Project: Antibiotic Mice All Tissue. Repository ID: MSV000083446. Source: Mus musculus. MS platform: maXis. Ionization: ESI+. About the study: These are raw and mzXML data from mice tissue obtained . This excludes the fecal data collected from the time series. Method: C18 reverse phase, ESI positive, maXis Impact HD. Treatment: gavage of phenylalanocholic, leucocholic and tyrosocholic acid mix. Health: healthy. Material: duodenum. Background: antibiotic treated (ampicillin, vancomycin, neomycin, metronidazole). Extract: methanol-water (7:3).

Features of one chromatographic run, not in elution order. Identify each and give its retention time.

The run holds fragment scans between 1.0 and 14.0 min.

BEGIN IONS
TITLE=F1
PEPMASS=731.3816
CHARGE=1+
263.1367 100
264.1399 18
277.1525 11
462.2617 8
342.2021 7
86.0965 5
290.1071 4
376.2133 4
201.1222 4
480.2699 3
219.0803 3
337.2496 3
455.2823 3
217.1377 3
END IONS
Ion C42H48FN8O3+; neutral C42H47FN8O3, RDBE 23; structure open. Elutes at 4.7 min.
Peak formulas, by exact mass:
290.1071 C18H13FN3+
86.0965 C5H12N+

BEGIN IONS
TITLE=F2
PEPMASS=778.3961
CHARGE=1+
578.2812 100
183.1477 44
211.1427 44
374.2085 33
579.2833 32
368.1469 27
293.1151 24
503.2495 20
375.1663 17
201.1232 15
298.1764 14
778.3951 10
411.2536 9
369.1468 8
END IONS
Likely formula C36H55N7O12 ([M+H]+, ion C36H56N7O12+). Class: Polypeptides. Elutes at 3.5 min.
Peak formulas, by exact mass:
778.3951 precursor
211.1427 C11H19N2O2+
201.1232 C9H17N2O3+

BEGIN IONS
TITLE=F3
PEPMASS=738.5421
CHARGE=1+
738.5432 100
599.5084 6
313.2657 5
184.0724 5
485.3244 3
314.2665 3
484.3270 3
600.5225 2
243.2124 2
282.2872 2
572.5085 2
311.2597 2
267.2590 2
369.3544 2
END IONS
ether phosphatidylcholine; PC O-34:5; C42H76NO7P; [M+H]+. Elutes at 10.3 min.
Peak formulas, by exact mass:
738.5432 precursor
485.3244 C26H48NO5P+•
314.2665 C18H36NO3+
184.0724 C5H15NO4P+

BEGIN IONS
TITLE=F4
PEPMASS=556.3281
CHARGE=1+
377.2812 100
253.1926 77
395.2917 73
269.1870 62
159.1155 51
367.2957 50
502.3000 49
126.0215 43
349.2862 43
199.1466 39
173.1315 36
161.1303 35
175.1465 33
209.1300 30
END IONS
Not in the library, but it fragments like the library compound (CC(C=CC(=O)NCCS(=O)(=O)O)C1CCC2C3C(O)C(O)C4CC(O)CCC4(C)C3CCC12C) offset by +42.0470 = +C3H6. That gives C29H49NO7S ([M+H]+). The scaffold is a hypothesis. Elutes at 4.9 min.
Peak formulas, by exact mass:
502.3000 C29H44NO4S+ (3 H2O lost)
395.2917 C27H39O2+
377.2812 C27H37O+
349.2862 C26H37+
253.1926 C19H25+
199.1466 C15H19+
175.1465 C13H19+
173.1315 C13H17+
159.1155 C12H15+
126.0215 C2H8NO3S+

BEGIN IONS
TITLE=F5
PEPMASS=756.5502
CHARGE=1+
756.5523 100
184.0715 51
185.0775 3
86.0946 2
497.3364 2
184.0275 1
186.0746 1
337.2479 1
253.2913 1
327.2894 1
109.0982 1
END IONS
Lipid: PC 34:3 (C42H78NO8P, [M+H]+). Only the total of carbons and double bonds is known. Elutes at 9.9 min.
Peak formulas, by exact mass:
756.5523 precursor
184.0715 C5H15NO4P+
